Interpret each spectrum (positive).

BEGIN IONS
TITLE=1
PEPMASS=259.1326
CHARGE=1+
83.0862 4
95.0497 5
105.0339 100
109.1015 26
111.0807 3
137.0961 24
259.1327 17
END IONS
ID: Fragment formulas: 137.0961 C9H13O+, 109.1015 C8H13+, 105.0339 C7H5O+. The ion is C16H19O3+. Confidence 1.00. Eluted at 548 s.

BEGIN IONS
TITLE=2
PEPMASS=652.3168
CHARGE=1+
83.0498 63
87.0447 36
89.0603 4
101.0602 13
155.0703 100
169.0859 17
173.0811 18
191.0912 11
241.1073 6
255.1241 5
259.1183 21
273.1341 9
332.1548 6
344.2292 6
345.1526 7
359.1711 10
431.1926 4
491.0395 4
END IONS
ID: Assigned ions: 155.0703 C8H11O3+, 87.0447 C4H7O2+, 83.0498 C5H7O+. Ion C29H50NO15+, likely [M+NH4]+ of C29H46O15; structure open. Likely class: Carboxylic acids and derivatives. Confidence 0.98. Eluted at 550 s.

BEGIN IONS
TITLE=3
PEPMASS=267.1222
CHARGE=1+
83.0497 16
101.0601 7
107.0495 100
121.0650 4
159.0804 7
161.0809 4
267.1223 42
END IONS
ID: Main product ions: 107.0495 C7H7O+, 101.0601 C5H9O2+, 83.0497 C5H7O+. The ion is C14H19O5+. Confidence 0.99. Eluted at 555 s.

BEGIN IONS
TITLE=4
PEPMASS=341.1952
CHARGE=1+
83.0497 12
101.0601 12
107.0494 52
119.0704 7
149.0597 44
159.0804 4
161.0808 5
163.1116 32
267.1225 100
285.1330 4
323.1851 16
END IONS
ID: Fragment formulas: 267.1225 C14H19O5+, 107.0494 C7H7O+. The ion is C18H29O6+. Likely class: Benzene and substituted derivatives. Confidence 1.00. Eluted at 555 s.

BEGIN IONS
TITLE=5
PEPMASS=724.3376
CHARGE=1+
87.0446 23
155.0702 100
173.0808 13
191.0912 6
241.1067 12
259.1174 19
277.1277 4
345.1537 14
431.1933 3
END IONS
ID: Fragments: 259.1174 C12H19O6+, 241.1067 C12H17O5+, 191.0912 C8H15O5+, 173.0808 C8H13O4+, 155.0702 C8H11O3+, 87.0446 C4H7O2+. Ion C32H54NO17+, likely [M+NH4]+ of C32H50O17; structure open. Confidence 1.00. Eluted at 556 s.
Possible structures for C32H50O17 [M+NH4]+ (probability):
CC(O)CC(=O)OC(C)CC(=O)OC(C)CC(=O)OC(C)CC(=O)OC(C)CC(=O)OC(C)CC(=O)OC(C)CC(=O)OC(C)CC(=O)O (in silico) 0.24
none of these 0.76

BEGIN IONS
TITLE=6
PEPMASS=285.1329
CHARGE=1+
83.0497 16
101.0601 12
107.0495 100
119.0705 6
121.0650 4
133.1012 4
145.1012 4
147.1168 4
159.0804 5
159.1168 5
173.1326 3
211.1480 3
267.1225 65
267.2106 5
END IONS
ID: Fragment formulas: 267.1225 C14H19O5+, 107.0495 C7H7O+, 101.0601 C5H9O2+, 83.0497 C5H7O+. The ion is C14H21O6+. Confidence 1.00. Eluted at 557 s.

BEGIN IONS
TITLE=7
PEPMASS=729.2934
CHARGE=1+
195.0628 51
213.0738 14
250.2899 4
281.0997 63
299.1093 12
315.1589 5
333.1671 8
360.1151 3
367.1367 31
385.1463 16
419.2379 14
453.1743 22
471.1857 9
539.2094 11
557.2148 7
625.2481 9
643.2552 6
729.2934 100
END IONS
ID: Main product ions: 453.1743 C20H30NaO10+, 367.1367 C16H24NaO8+, 281.0997 C12H18NaO6+, 195.0628 C8H12NaO4+. Ion C32H50NaO17+, likely [M+Na]+ of C32H50O17; structure open. Confidence 0.98. Eluted at 557 s.
Possible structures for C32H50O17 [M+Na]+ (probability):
CC(O)CC(=O)OC(C)CC(=O)OC(C)CC(=O)OC(C)CC(=O)OC(C)CC(=O)OC(C)CC(=O)OC(C)CC(=O)OC(C)CC(=O)O (in silico) 0.23
none of these 0.77

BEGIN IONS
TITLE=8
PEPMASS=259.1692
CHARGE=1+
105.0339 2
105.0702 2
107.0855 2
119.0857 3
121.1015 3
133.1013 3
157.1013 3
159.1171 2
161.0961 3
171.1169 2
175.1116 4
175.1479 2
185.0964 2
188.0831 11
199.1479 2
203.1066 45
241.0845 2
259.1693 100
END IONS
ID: Assigned ions: 203.1066 C13H15O2+, 175.1116 C12H15O+, 133.1013 C10H13+, 119.0857 C9H11+. The ion is C17H23O2+. Confidence 1.00. Eluted at 563 s.

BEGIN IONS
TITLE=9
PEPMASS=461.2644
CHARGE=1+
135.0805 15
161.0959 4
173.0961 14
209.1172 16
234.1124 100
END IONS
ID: Main product ions: 234.1124 C13H16NO3+, 209.1172 C12H17O3+, 173.0961 C12H13O+, 161.0959 C11H13O+. Ion C25H37N2O6+, likely [M+NH4]+ of C25H33NO6; structure open. Likely class: Benzene and substituted derivatives. Confidence 0.93. Eluted at 565 s.
Possible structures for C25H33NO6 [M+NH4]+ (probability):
CC(C)OCC(O)COc1ccc(C(C)(C)c2ccc(OCC3CNC(=O)O3)cc2)cc1 (in silico) 0.20
none of these 0.80

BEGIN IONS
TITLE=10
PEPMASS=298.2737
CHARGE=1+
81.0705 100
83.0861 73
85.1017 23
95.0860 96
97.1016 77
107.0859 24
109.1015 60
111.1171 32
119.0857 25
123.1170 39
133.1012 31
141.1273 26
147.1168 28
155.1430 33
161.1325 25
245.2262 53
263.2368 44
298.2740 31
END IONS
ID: Main product ions: 245.2262 C18H29+, 109.1015 C8H13+, 97.1016 C7H13+, 95.0860 C7H11+, 83.0861 C6H11+, 81.0705 C6H9+. The ion is C18H36NO2+. Confidence 1.00. Eluted at 567 s.

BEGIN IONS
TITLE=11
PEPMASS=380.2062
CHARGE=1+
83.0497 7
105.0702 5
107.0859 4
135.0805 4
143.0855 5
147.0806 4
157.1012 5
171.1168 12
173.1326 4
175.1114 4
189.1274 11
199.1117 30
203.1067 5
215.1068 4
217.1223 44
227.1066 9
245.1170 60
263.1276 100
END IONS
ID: Main product ions: 263.1276 C15H19O4+, 245.1170 C15H17O3+. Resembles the [M+NH4]+ spectrum of a known compound (C=C1C(=O)OC2CC(C)=CC(=O)C=C(C)C(OC(=O)C(C)=CC)C(O)C12, m/z 378.1911); the precursor differs by +H2. Formula C20H26O6, [M+NH4]+. Treat the relationship as a lead only. Eluted at 568 s.

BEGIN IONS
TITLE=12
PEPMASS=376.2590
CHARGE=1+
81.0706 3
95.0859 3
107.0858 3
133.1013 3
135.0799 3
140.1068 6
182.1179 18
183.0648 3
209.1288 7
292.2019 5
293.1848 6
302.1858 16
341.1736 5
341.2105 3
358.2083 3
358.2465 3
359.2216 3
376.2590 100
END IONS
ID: Peaks explained: 302.1858 C17H24N3O2+, 292.2019 C16H26N3O2+, 209.1288 C11H17N2O2+, 182.1179 C10H16NO2+, 140.1068 C8H14NO+, 107.0858 C8H11+. Ion C21H34N3O3+, likely [M+H]+ of C21H33N3O3; structure open. Confidence 0.72. Eluted at 568 s.
Possible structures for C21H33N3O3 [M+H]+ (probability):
CC(C)(C)C(=O)Nc1cc(NC(=O)C(C)(C)C)cc(NC(=O)C(C)(C)C)c1 0.10
16-[(aminocarbonyl)hydrazono]stachan-18-oic acid, CC12CCC3C(CCC4C(C)(C(=O)O)CCCC34C)(CC1=NNC(N)=O)C2 0.08
none of these 0.82

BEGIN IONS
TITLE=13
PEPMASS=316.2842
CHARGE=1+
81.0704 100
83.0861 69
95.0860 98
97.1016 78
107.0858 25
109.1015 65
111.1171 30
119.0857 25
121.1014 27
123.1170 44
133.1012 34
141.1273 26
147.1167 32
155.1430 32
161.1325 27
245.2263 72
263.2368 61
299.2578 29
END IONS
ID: Fragment formulas: 245.2263 C18H29+, 109.1015 C8H13+, 97.1016 C7H13+, 95.0860 C7H11+, 83.0861 C6H11+, 81.0704 C6H9+. The ion is C18H38NO3+. Confidence 1.00. Eluted at 568 s.

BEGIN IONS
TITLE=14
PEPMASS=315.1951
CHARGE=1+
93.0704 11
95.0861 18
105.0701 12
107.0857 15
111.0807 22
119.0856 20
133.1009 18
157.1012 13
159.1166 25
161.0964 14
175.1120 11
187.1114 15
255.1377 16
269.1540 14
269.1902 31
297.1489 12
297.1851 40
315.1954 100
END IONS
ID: Main product ions: 297.1851 C20H25O2+, 159.1166 C12H15+. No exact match. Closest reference: 7-hydroxy-10-(hydroxymethyl)-4,8,11,15-tetramethylbicyclo[11.2.0]pentadeca-4,8,14-trien-6-one, CC1=CC(=O)C(O)C(C)=CC(CO)C(C)CC2C=C(C)C2CC1 ([M+H-2H2O]+ 283.2056), shifted by +31.9898 (+O2). That gives C20H27O3+. The link is tentative. Eluted at 572 s.

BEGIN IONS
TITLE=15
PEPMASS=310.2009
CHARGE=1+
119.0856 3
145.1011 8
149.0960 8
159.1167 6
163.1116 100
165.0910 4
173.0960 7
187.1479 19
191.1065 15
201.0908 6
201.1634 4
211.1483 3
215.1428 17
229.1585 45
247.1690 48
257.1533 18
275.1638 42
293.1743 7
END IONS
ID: Peaks explained: 247.1690 C16H23O2+, 229.1585 C16H21O+, 163.1116 C11H15O+. The ion is C17H28NO4+. Confidence 1.00. Eluted at 574 s.

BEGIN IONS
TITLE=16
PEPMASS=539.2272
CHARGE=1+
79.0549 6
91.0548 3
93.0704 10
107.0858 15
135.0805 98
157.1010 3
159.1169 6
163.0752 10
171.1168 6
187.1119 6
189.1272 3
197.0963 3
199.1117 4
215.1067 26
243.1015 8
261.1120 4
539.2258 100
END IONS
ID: Fragment formulas: 243.1015 C15H15O3+, 215.1067 C14H15O2+, 187.1119 C13H15O+, 163.0752 C10H11O2+, 107.0858 C8H11+, 93.0704 C7H9+. Formula only (level 4): ion C30H35O9+; adduct uncertain. Eluted at 574 s.

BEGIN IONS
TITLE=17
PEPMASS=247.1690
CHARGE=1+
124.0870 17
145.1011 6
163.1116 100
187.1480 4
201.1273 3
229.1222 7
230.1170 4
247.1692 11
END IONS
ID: Fragment formulas: 163.1116 C11H15O+, 145.1011 C11H13+. The ion is C16H23O2+. Confidence 1.00. Eluted at 574 s.

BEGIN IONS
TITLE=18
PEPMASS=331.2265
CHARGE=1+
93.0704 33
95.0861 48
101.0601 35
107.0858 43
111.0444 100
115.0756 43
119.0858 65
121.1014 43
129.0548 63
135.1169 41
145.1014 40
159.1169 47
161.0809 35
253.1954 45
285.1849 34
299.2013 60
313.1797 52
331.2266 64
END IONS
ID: Main product ions: 119.0858 C9H11+, 111.0444 C6H7O2+. The ion is C21H31O3+. Confidence 1.00. Eluted at 578 s.

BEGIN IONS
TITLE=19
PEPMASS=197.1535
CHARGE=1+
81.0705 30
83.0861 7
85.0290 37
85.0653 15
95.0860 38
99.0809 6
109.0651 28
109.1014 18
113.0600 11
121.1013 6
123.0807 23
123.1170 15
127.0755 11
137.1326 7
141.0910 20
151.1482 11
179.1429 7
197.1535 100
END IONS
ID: Main product ions: 141.0910 C8H13O2+, 123.0807 C8H11O+, 109.0651 C7H9O+, 95.0860 C7H11+, 85.0290 C4H5O2+, 81.0705 C6H9+. The ion is C12H21O2+. Confidence 1.00. Eluted at 580 s.

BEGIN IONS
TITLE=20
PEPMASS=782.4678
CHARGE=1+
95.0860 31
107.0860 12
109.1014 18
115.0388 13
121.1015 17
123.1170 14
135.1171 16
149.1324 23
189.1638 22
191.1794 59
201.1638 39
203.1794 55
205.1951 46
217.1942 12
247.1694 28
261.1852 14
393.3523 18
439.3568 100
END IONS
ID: Fragments: 439.3568 C30H47O2+, 205.1951 C15H25+, 203.1794 C15H23+, 191.1794 C14H23+. Level 3: related to the [M+NH4]+ ion of Zingibroside R1, CC1(C)CCC2(C(=O)O)CCC3(C)C(=CCC4C5(C)CCC(OC6OC(C(=O)O)C(O)C(O)C6OC6OC(CO)C(O)C(O)C6O)C(C)(C)C5CCC43C)C2C1, with -CH2O (-30.0106 Da). That gives C41H64O13 ([M+NH4]+). The formula is firmer than the structure. Eluted at 581 s.

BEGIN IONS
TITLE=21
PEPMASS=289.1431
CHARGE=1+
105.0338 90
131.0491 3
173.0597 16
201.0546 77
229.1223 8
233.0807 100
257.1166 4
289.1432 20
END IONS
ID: Assigned ions: 233.0807 C13H13O4+, 229.1223 C15H17O2+, 201.0546 C12H9O3+, 173.0597 C11H9O2+, 105.0338 C7H5O+. The ion is C17H21O4+. Confidence 0.99. Eluted at 582 s.

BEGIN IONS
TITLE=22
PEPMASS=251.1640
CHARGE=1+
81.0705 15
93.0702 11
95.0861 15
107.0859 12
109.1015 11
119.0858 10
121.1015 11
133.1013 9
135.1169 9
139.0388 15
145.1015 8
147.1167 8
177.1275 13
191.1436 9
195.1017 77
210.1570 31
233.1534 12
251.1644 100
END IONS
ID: Fragment formulas: 195.1017 C11H15O3+, 81.0705 C6H9+. Ion C15H23O3+, likely [M+H]+ of C15H22O3; structure open. Confidence 0.93. Eluted at 583 s.

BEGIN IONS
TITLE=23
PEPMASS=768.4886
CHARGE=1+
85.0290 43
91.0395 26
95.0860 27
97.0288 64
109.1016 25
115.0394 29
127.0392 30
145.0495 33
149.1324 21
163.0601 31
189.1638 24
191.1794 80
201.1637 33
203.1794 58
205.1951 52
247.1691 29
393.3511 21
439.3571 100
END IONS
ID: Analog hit: Zingibroside R1 | CC1(C)CCC2(C(=O)O)CCC3(C)C(=CCC4C5(C)CCC(OC6OC(C(=O)O)C(O)C(O)C6OC6OC(CO)C(O)C(O)C6O)C(C)(C)C5CCC43C)C2C1 | [M+NH4]+ | delta -43.9898 | -CO2. Likely C41H66O12, observed as [M+NH4]+. Probably a carboxyl group missing; the site is not known. The scaffold is a hypothesis. Eluted at 584 s.

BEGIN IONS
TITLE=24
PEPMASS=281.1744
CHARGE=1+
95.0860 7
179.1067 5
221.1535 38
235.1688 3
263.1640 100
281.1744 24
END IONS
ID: Fragment formulas: 263.1640 C16H23O3+, 221.1535 C14H21O2+. Level 3: related to the [M+H]+ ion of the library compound, CC(C(=O)O)=C1CCC2(C)CCC(O)C(C)C2C1=O, with +CH2 (+14.0157 Da). So [M+H]+ of C16H24O4. The formula is firmer than the structure. Eluted at 585 s.

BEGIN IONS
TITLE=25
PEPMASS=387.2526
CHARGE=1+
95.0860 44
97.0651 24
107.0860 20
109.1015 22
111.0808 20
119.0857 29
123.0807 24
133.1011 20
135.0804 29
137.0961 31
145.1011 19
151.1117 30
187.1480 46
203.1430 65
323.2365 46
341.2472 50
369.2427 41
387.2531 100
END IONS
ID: Fragment formulas: 341.2472 C23H33O2+, 323.2365 C23H31O+, 203.1430 C14H19O+. The ion is C24H35O4+. Confidence 1.00. Eluted at 586 s.

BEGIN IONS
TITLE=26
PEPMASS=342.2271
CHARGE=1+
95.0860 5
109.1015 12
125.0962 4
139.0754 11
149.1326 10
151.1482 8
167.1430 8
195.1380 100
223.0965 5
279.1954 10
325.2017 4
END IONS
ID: Peaks explained: 195.1380 C12H19O2+, 109.1015 C8H13+. The ion is C18H32NO5+. Confidence 0.98. Eluted at 588 s.

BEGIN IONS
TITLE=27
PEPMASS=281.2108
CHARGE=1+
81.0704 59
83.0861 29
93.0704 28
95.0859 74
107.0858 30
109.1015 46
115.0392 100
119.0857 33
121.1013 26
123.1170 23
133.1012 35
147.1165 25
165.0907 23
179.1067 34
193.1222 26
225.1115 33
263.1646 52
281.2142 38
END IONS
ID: Main product ions: 115.0392 C5H7O3+, 109.1015 C8H13+, 95.0859 C7H11+, 81.0704 C6H9+. The ion is C17H29O3+. Confidence 0.97. Eluted at 589 s.

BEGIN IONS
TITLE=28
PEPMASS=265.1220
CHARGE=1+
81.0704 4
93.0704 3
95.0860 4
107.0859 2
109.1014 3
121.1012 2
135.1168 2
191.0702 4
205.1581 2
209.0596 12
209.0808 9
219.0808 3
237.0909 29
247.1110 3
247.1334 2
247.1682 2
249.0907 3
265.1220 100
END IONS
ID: The ion is C18H17O2+. Confidence 0.99. Eluted at 590 s.

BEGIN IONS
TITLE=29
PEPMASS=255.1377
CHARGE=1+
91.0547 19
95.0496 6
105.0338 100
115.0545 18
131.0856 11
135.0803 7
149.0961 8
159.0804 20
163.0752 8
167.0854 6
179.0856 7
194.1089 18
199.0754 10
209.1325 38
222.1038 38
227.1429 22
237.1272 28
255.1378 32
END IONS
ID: Peaks explained: 209.1325 C16H17+, 105.0338 C7H5O+. The ion is C17H19O2+. Confidence 1.00. Eluted at 591 s.

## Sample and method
Source given for the study: environmental samples
MS platform: Q Exactive
Preparation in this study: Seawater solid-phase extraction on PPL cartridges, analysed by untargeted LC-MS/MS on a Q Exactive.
Material: coastal sea water DOM
Extract: PPL solid-phase extraction
Dataset: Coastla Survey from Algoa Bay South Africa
Tags: DOM, South Africa, Algoa Bay, Environmental Metabolomics, NTS
